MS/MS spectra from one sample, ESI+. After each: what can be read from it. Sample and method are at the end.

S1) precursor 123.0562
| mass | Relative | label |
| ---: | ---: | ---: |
| 78.0344 | 0.127 | C5H4N+ |
| 80.0496 | 0.952 | C5H6N+ |
| 96.0438 | 0.202 | C5H6NO+ |
| 123.0550 | 1.000 | precursor |
-> [M+H]+ of C6H6N2O: Nicotinamide, NC(=O)c1cccnc1. Likely class: Pyridines and derivatives. It comes off at 3.3 min.
Candidates for C6H6N2O [M+H]+, with the chance of each: Nicotinamide, NC(=O)c1cccnc1 90%; none of these 10%

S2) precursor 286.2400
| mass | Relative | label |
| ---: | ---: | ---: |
| 79.0547 | 1.000 | C6H7+ |
| 81.0697 | 0.823 | C6H9+ |
| 82.0644 | 0.177 | C5H8N+ |
| 83.0846 | 0.488 | C6H11+ |
| 88.0746 | 0.238 | C4H10NO+ |
| 91.0527 | 0.265 |  |
| 93.0690 | 0.274 | C7H9+ |
| 95.0457 | 0.159 |  |
| 97.0641 | 0.293 | C6H9O+ |
| 97.0991 | 0.186 |  |
| 105.0702 | 0.210 | C8H9+ |
| 109.1015 | 0.210 | C8H13+ |
| 121.0993 | 0.342 |  |
| 133.0261 | 0.165 |  |
| 135.1163 | 0.174 | C10H15+ |
| 138.1327 | 0.183 |  |
| 142.1228 | 0.146 | C8H16NO+ |
| 153.1466 | 0.159 |  |
| 157.1038 | 0.149 |  |
| 180.1752 | 0.293 | C12H22N+ |
| 192.0885 | 0.149 |  |
| 222.2205 | 0.287 | C15H28N+ |
| 223.2163 | 0.146 |  |
| 232.2021 | 0.229 |  |
| 250.2450 | 0.146 |  |
| 268.2317 | 0.902 |  |
| 268.2634 | 0.268 |  |
| 269.2336 | 0.439 |  |
-> C16H32NO3+; most likely C16H31NO3 as [M+H]+. No structure assigned. It comes off at 3.3 min.
Candidates for C16H31NO3 [M+H]+, with the chance of each: 16-amino-16-oxohexadecanoic acid, NC(=O)CCCCCCCCCCCCCCC(=O)O (in silico) 12%; 14-(ethylamino)-14-oxotetradecanoic acid, CCNC(=O)CCCCCCCCCCCCC(=O)O 5%; none of these 83%

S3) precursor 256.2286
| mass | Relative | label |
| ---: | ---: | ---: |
| 79.0537 | 0.055 | C6H7+ |
| 81.0710 | 1.000 | C6H9+ |
| 82.0755 | 0.070 |  |
| 83.0854 | 0.280 | C6H11+ |
| 95.0858 | 0.420 | C7H11+ |
| 105.0713 | 0.062 |  |
| 109.0993 | 0.238 |  |
| 112.0197 | 0.072 |  |
| 118.0685 | 0.091 |  |
| 119.0831 | 0.155 |  |
| 126.0572 | 0.085 |  |
| 133.1009 | 0.081 | C10H13+ |
| 137.1319 | 0.079 | C10H17+ |
| 141.0730 | 0.068 |  |
| 147.9855 | 0.070 |  |
| 150.1020 | 0.057 |  |
| 151.0083 | 0.085 |  |
| 151.1145 | 0.066 |  |
| 157.1002 | 0.070 |  |
| 159.1119 | 0.074 |  |
| 192.0257 | 0.062 |  |
| 200.0105 | 0.081 |  |
| 206.1237 | 0.076 |  |
| 221.1844 | 0.068 |  |
| 236.0096 | 0.057 |  |
| 246.1063 | 0.070 |  |
| 251.1149 | 0.074 |  |
| 256.2255 | 0.057 | precursor |
-> Composition C15H30NO2+; not identified further. It comes off at 3.4 min.

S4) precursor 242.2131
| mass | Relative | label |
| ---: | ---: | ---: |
| 79.0534 | 0.180 | C6H7+ |
| 80.0574 | 0.090 |  |
| 81.0709 | 1.000 | C6H9+ |
| 83.0843 | 0.079 |  |
| 84.9580 | 0.087 |  |
| 92.0624 | 0.079 |  |
| 93.0669 | 0.177 |  |
| 95.0852 | 0.444 | C7H11+ |
| 96.0901 | 0.090 |  |
| 105.0452 | 0.188 |  |
| 107.0872 | 0.109 |  |
| 109.1017 | 0.300 | C8H13+ |
| 110.0996 | 0.234 |  |
| 116.9703 | 0.098 |  |
| 119.0872 | 0.090 |  |
| 121.1016 | 0.090 | C9H13+ |
| 123.1164 | 0.084 | C9H15+ |
| 137.1190 | 0.084 |  |
| 138.0971 | 0.079 |  |
| 153.9857 | 0.087 |  |
| 156.1727 | 0.095 |  |
| 179.1812 | 0.082 |  |
| 180.1795 | 0.106 |  |
| 189.1689 | 0.153 |  |
| 197.1740 | 0.082 |  |
| 209.0570 | 0.215 |  |
| 226.1814 | 0.191 | C13H24NO2+ |
| 242.2131 | 0.172 | precursor |
-> Composition C14H28NO2+; not identified further. It comes off at 3.3 min.

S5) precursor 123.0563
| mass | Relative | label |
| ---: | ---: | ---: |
| 78.0335 | 0.145 | C5H4N+ |
| 80.0495 | 1.000 | C5H6N+ |
| 96.0440 | 0.163 | C5H6NO+ |
| 106.0263 | 0.045 |  |
| 123.0554 | 0.971 | precursor |
-> [M+H]+ of C6H6N2O: Nicotinamide, NC(=O)c1cccnc1. Likely class: Pyridines and derivatives. It comes off at 3.3 min.
Candidates for C6H6N2O [M+H]+, with the chance of each: Nicotinamide, NC(=O)c1cccnc1 90%; none of these 10%

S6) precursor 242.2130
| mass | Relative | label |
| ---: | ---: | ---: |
| 79.0548 | 0.222 | C6H7+ |
| 81.0702 | 0.792 | C6H9+ |
| 83.0873 | 0.069 |  |
| 84.9621 | 0.062 |  |
| 85.0686 | 0.139 |  |
| 86.0101 | 0.069 |  |
| 86.0590 | 0.067 | C4H8NO+ |
| 93.0688 | 0.107 | C7H9+ |
| 94.0726 | 0.060 |  |
| 95.0854 | 1.000 | C7H11+ |
| 97.0949 | 0.085 |  |
| 100.0735 | 0.069 |  |
| 105.0418 | 0.071 |  |
| 109.0984 | 0.147 |  |
| 112.9867 | 0.067 |  |
| 114.0940 | 0.067 |  |
| 115.9580 | 0.089 |  |
| 131.0831 | 0.069 |  |
| 149.1288 | 0.071 |  |
| 163.1465 | 0.081 |  |
| 164.9640 | 0.060 |  |
| 180.1816 | 0.077 |  |
| 183.0358 | 0.069 |  |
| 207.1740 | 0.062 | C14H23O+ |
| 209.0493 | 0.075 |  |
| 211.0650 | 0.060 |  |
| 221.0334 | 0.071 |  |
| 226.1814 | 0.238 | C13H24NO2+ |
-> Composition C14H28NO2+; not identified further. It comes off at 3.3 min.

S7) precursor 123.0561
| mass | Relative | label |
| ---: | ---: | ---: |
| 78.0340 | 0.091 | C5H4N+ |
| 79.0424 | 0.029 |  |
| 80.0496 | 0.647 | C5H6N+ |
| 96.0431 | 0.112 |  |
| 106.0263 | 0.057 |  |
| 123.0555 | 1.000 | precursor |
-> Composition C6H7N2O+; not identified further. Likely class: Pyridines and derivatives. It comes off at 3.2 min.

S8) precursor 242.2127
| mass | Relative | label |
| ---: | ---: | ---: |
| 77.0361 | 0.118 |  |
| 79.0560 | 0.344 |  |
| 81.0701 | 0.906 | C6H9+ |
| 85.0647 | 0.146 | C5H9O+ |
| 86.0606 | 0.162 | C4H8NO+ |
| 87.0614 | 0.096 |  |
| 91.0536 | 0.141 | C7H7+ |
| 93.0607 | 0.094 |  |
| 95.0852 | 1.000 | C7H11+ |
| 95.1244 | 0.107 |  |
| 96.0902 | 0.171 |  |
| 97.0679 | 0.091 |  |
| 97.1036 | 0.096 |  |
| 105.0650 | 0.110 |  |
| 109.0987 | 0.174 |  |
| 117.0687 | 0.138 |  |
| 119.0634 | 0.105 |  |
| 123.1192 | 0.099 |  |
| 124.1118 | 0.118 | C8H14N+ |
| 137.1332 | 0.105 | C10H17+ |
| 144.0392 | 0.094 |  |
| 157.1413 | 0.096 |  |
| 188.0220 | 0.107 |  |
| 189.1647 | 0.146 | C14H21+ |
| 195.0146 | 0.124 |  |
| 225.1855 | 0.171 | C14H25O2+ |
| 226.1767 | 0.096 |  |
| 242.2114 | 0.099 | precursor |
-> Composition C14H28NO2+; not identified further. It comes off at 3.2 min.
Candidates for C14H24O2 [M+NH4]+, with the chance of each: geranyl isobutyrate, CC(C)=CCCC(C)=CCOC(=O)C(C)C 7%; Neryl butyrate, CCCC(=O)OCC=C(C)CCC=C(C)C 4%; none of these 89%

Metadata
Source: Mus musculus
Acquired on: maXis
Preparation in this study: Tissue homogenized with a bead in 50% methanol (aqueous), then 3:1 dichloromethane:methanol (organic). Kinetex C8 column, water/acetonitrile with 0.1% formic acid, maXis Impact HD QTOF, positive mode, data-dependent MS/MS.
Study design: Mice were infected with Leishmania major in the footpad, and infected and uninfected footpad tissue was collected to profile host metabolite changes in cutaneous leishmaniasis. Tissue was extracted with aqueous and organic solvents and analysed by untargeted LC-MS/MS.
Material: footpad tissue
Study: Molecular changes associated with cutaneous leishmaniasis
Keywords: Leishmania major, cutaneous leishmaniasis, footpads, cell culture, parasite
